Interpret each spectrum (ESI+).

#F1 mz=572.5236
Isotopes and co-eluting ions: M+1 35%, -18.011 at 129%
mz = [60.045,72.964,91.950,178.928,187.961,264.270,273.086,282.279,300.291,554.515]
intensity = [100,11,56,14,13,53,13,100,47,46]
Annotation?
Ion C34H70NO5+, likely [M+H]+ of C34H69NO5; structure open. (p = 0.93). Retention time: 474 s. Energy setting: 27.5.
Assigned peaks: 60.045 C2H6NO+; 264.270 C18H34N+; 282.279 C18H36NO+; 300.291 C18H38NO2+; 554.515 C34H68NO4+ (loss of H2O)

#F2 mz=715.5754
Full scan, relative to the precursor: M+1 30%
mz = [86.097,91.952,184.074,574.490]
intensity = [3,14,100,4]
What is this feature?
Fragments are those of a sphingomyelin. Mass fits SM 35:2;O2, C40H79N2O6P, as [M+H]+. Retention time: 477 s. Energy setting: 27.5.
Assigned peaks: 184.074 C5H15NO4P+

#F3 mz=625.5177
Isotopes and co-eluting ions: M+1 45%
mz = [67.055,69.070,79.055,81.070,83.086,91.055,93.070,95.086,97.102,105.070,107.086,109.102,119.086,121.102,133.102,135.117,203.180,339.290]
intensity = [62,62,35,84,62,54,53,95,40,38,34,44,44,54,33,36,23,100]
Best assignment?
Ion formula C41H69O4+; adduct and structure open. (p = 0.99). Retention time: 479 s. Energy setting: 27.5.
Assigned peaks: 67.055 C5H7+; 69.070 C5H9+; 79.055 C6H7+; 81.070 C6H9+; 83.086 C6H11+; 91.055 C7H7+; 93.070 C7H9+; 95.086 C7H11+; 97.102 C7H13+; 105.070 C8H9+; 107.086 C8H11+; 109.102 C8H13+; 119.086 C9H11+; 121.102 C9H13+; 133.102 C10H13+; 135.117 C10H15+; 203.180 C15H23+; 339.290 C21H39O3+

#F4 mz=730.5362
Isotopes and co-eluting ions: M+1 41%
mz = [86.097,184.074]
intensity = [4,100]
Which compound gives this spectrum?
Ion formula C40H77NO8P+; adduct and structure open. Class: Glycerophospholipids. (p = 1.00). Retention time: 480 s. Energy setting: 27.5.
Assigned peaks: 184.074 C5H15NO4P+

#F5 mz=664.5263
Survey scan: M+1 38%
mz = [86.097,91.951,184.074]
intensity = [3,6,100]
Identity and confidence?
[M+H]+ of PC O-28:0, C36H74NO7P. (p = 0.99). Retention time: 484 s. Energy setting: 27.5.
Assigned peaks: 184.074 C5H15NO4P+

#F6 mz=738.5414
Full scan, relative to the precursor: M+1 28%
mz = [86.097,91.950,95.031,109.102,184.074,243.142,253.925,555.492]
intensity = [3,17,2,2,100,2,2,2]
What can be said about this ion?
Level 3: PC O-34:5 | C42H76NO7P | [M+H]+. Retention time: 484 s. Energy setting: 27.5.
Assigned peaks: 184.074 C5H15NO4P+

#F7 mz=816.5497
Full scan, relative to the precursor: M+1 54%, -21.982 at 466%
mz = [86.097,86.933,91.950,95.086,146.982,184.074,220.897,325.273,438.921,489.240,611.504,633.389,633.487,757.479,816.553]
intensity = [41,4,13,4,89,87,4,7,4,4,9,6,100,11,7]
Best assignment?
Tentative composition C45H80NNaO8P+. Retention time: 487 s. Energy setting: 27.5.
Assigned peaks: 86.097 C5H12N+; 146.982 C2H5NaO4P+; 489.240 C25H39NaO6P+; 757.479 C42H71NaO8P+ (loss of C3H9N); 816.553 C45H80NNaO8P+ (precursor)

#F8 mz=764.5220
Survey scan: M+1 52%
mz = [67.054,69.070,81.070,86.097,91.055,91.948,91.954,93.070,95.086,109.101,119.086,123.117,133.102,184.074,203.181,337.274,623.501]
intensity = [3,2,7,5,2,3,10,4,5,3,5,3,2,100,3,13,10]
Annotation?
Ion formula C43H75NO8P+; adduct and structure open. (p = 0.99). Retention time: 487 s. Energy setting: 27.5.
Assigned peaks: 81.070 C6H9+; 86.097 C5H12N+; 93.070 C7H9+; 95.086 C7H11+; 119.086 C9H11+; 184.074 C5H15NO4P+; 337.274 C21H37O3+

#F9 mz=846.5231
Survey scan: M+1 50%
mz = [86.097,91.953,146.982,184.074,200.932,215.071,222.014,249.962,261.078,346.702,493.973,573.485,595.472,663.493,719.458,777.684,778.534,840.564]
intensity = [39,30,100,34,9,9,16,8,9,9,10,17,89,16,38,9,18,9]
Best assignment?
No annotation. Retention time: 487 s. Energy setting: 27.5.

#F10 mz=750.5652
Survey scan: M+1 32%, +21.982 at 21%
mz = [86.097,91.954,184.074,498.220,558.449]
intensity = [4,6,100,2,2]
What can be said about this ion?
Ion C40H81NO9P+, likely [M+H]+ of C40H80NO9P; structure open. (p = 0.93). Retention time: 494 s. Energy setting: 27.5.
Assigned peaks: 184.074 C5H15NO4P+

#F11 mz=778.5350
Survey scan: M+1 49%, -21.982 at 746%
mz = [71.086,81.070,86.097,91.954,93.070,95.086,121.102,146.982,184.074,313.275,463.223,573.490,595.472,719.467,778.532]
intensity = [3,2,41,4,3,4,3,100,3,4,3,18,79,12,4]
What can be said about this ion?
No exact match. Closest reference: PC 34:1 ([M+Na]+ 782.5670), shifted by -4.0313 (-H4). Formula C42H78NO8P, [M+Na]+. Probably four fewer hydrogens (two more double bonds or rings); the site is not known. The formula is firmer than the structure. Retention time: 496 s. Energy setting: 27.5.
Assigned peaks: 71.086 C5H11+; 81.070 C6H9+; 86.097 C5H12N+; 93.070 C7H9+; 95.086 C7H11+; 121.102 C9H13+; 146.982 C2H5NaO4P+; 463.223 C23H37NaO6P+; 778.532 C42H78NNaO8P+ (precursor)

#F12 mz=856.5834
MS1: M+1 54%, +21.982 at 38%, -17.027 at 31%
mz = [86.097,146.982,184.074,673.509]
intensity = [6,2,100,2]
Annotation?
[M+H]+ of PC 42:9, C50H82NO8P. (p = 0.97). Retention time: 496 s. Energy setting: 27.5.
Assigned peaks: 86.097 C5H12N+; 184.074 C5H15NO4P+

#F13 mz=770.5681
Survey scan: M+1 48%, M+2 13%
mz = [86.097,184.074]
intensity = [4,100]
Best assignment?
Ion formula C43H81NO8P+; adduct and structure open. Class: Glycerophospholipids. (p = 0.99). Retention time: 502 s. Energy setting: 27.5.
Assigned peaks: 184.074 C5H15NO4P+

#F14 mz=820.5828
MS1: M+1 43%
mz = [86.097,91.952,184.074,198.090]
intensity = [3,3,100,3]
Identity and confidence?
Ion formula C47H83NO8P+; adduct and structure open. Class: Glycerophospholipids. (p = 0.99). Retention time: 507 s. Energy setting: 27.5.
Assigned peaks: 184.074 C5H15NO4P+

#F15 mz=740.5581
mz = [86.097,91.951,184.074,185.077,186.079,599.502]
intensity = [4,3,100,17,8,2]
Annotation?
[M+H]+ of PC O-34:4, C42H78NO7P (rule-based lipid annotation). Retention time: 511 s. Energy setting: 27.5.
Assigned peaks: 86.097 C5H12N+; 184.074 C5H15NO4P+

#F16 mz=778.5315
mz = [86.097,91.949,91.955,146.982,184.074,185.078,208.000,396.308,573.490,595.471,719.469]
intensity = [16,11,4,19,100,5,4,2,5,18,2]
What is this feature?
Ion formula C42H78NNaO8P+; adduct and structure open. Class: Glycerophospholipids. (p = 0.97). Retention time: 521 s. Energy setting: 27.5.
Assigned peaks: 86.097 C5H12N+; 146.982 C2H5NaO4P+

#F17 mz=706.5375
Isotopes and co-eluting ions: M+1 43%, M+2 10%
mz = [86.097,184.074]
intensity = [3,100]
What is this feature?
[M+H]+ of PC 30:0, C38H76NO8P. (p = 0.93). Retention time: 523 s. Energy setting: 27.5.
Assigned peaks: 184.074 C5H15NO4P+

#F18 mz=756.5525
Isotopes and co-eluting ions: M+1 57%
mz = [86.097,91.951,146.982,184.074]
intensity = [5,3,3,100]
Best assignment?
Ion C42H79NO8P+, likely [M+H]+ of C42H78NO8P; structure open. Class: Glycerophospholipids. (p = 0.97). Retention time: 527 s. Energy setting: 27.5.
Assigned peaks: 86.097 C5H12N+; 184.074 C5H15NO4P+

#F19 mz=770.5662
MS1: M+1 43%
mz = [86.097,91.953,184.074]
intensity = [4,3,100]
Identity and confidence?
Ion C43H81NO8P+, likely [M+H]+ of C43H80NO8P; structure open. Class: Glycerophospholipids. (p = 0.96). Retention time: 527 s. Energy setting: 27.5.
Assigned peaks: 184.074 C5H15NO4P+

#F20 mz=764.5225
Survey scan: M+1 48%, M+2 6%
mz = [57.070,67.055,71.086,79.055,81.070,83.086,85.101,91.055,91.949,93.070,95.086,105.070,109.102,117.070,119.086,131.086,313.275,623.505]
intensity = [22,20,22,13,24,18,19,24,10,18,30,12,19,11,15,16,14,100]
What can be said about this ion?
[M+H]+ of PE 38:6, C43H74NO8P (rule-based lipid annotation). Retention time: 530 s. Energy setting: 27.5.
Assigned peaks: 57.070 C4H9+; 67.055 C5H7+; 71.086 C5H11+; 79.055 C6H7+; 81.070 C6H9+; 83.086 C6H11+; 85.101 C6H13+; 91.055 C7H7+; 93.070 C7H9+; 95.086 C7H11+; 105.070 C8H9+; 109.102 C8H13+; 117.070 C9H9+; 119.086 C9H11+; 131.086 C10H11+; 313.275 C19H37O3+; 623.505 C41H67O4+

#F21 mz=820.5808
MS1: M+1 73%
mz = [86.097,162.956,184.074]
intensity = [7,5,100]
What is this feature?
Ion formula C47H83NO8P+; adduct and structure open. Class: Glycerophospholipids. (p = 0.99). Retention time: 532 s. Energy setting: 27.5.
Assigned peaks: 86.097 C5H12N+; 184.074 C5H15NO4P+

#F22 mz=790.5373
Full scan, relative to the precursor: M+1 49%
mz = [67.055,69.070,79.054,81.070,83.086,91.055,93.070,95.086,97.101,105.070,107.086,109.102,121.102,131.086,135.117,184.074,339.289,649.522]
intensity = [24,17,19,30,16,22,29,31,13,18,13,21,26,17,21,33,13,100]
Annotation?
Ion formula C45H77NO8P+; adduct and structure open. (p = 1.00). Retention time: 538 s. Energy setting: 27.5.
Assigned peaks: 67.055 C5H7+; 69.070 C5H9+; 79.054 C6H7+; 81.070 C6H9+; 83.086 C6H11+; 91.055 C7H7+; 93.070 C7H9+; 95.086 C7H11+; 97.101 C7H13+; 105.070 C8H9+; 107.086 C8H11+; 109.102 C8H13+; 121.102 C9H13+; 131.086 C10H11+; 135.117 C10H15+; 184.074 C5H15NO4P+; 339.289 C21H39O3+; 649.522 C43H69O4+

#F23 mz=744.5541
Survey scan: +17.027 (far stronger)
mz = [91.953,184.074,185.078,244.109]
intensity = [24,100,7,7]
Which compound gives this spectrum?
Ion C41H79NO8P+, likely [M+H]+ of C41H78NO8P; structure open. Class: Glycerophospholipids. (p = 0.94). Retention time: 543 s. Energy setting: 27.5.
Assigned peaks: 184.074 C5H15NO4P+; 244.109 C11H19NO3P+

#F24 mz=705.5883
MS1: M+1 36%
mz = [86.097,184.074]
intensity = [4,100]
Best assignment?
[M+H]+ of SM 34:0;O2, C39H81N2O6P (rule-based lipid annotation). Retention time: 545 s. Energy setting: 27.5.
Assigned peaks: 184.074 C5H15NO4P+

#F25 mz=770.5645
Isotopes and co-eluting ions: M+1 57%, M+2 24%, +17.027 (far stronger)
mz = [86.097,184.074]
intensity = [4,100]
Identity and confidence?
Ion formula C43H81NO8P+; adduct and structure open. Class: Glycerophospholipids. (p = 0.99). Retention time: 553 s. Energy setting: 27.5.
Assigned peaks: 86.097 C5H12N+; 184.074 C5H15NO4P+

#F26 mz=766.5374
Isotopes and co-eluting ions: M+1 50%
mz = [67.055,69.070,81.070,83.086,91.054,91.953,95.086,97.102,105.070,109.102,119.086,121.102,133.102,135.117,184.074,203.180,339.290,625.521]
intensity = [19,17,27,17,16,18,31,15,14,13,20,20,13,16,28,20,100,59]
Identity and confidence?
Ion formula C43H77NO8P+; adduct and structure open. Class: Glycerophospholipids. (p = 1.00). Retention time: 566 s. Energy setting: 27.5.
Assigned peaks: 67.055 C5H7+; 69.070 C5H9+; 81.070 C6H9+; 83.086 C6H11+; 91.054 C7H7+; 95.086 C7H11+; 97.102 C7H13+; 105.070 C8H9+; 109.102 C8H13+; 119.086 C9H11+; 121.102 C9H13+; 133.102 C10H13+; 135.117 C10H15+; 184.074 C5H15NO4P+; 203.180 C15H23+; 339.290 C21H39O3+; 625.521 C41H69O4+

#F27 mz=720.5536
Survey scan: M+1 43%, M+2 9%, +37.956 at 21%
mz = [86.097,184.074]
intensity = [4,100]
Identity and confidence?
Ion formula C39H79NO8P+; adduct and structure open. Class: Glycerophospholipids. (p = 1.00). Retention time: 570 s. Energy setting: 27.5.
Assigned peaks: 184.074 C5H15NO4P+

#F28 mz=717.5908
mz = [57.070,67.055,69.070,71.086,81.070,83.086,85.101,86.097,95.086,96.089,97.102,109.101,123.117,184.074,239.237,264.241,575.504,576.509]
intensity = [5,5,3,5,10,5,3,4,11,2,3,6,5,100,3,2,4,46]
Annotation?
Ion C40H82N2O6P+, likely [M+H]+ of C40H81N2O6P; structure open. (p = 0.95). Retention time: 570 s. Energy setting: 27.5.
Assigned peaks: 57.070 C4H9+; 67.055 C5H7+; 71.086 C5H11+; 81.070 C6H9+; 83.086 C6H11+; 86.097 C5H12N+; 95.086 C7H11+; 109.101 C8H13+; 123.117 C9H15+; 184.074 C5H15NO4P+

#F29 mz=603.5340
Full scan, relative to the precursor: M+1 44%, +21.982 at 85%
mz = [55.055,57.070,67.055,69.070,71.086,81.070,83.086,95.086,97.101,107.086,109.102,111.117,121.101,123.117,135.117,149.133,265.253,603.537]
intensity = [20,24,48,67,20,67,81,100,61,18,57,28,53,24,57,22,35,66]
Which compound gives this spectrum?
Ion formula C39H71O4+; adduct and structure open. Class: Glycerolipids. (p = 1.00). Retention time: 570 s. Energy setting: 27.5.
Assigned peaks: 55.055 C4H7+; 57.070 C4H9+; 67.055 C5H7+; 69.070 C5H9+; 71.086 C5H11+; 81.070 C6H9+; 83.086 C6H11+; 95.086 C7H11+; 97.101 C7H13+; 107.086 C8H11+; 109.102 C8H13+; 111.117 C8H15+; 121.101 C9H13+; 123.117 C9H15+; 135.117 C10H15+; 149.133 C11H17+; 265.253 C18H33O+; 603.537 C39H71O4+ (precursor)

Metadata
Mass spectrometer: Thermo Q Exactive Orbitrap
Run type: pooled QC
Sample metadata: chromatography: Reversed phase; Thermo Acclaim C30 (150 x 2.1mm,3um); material: Blood (plasma)
Data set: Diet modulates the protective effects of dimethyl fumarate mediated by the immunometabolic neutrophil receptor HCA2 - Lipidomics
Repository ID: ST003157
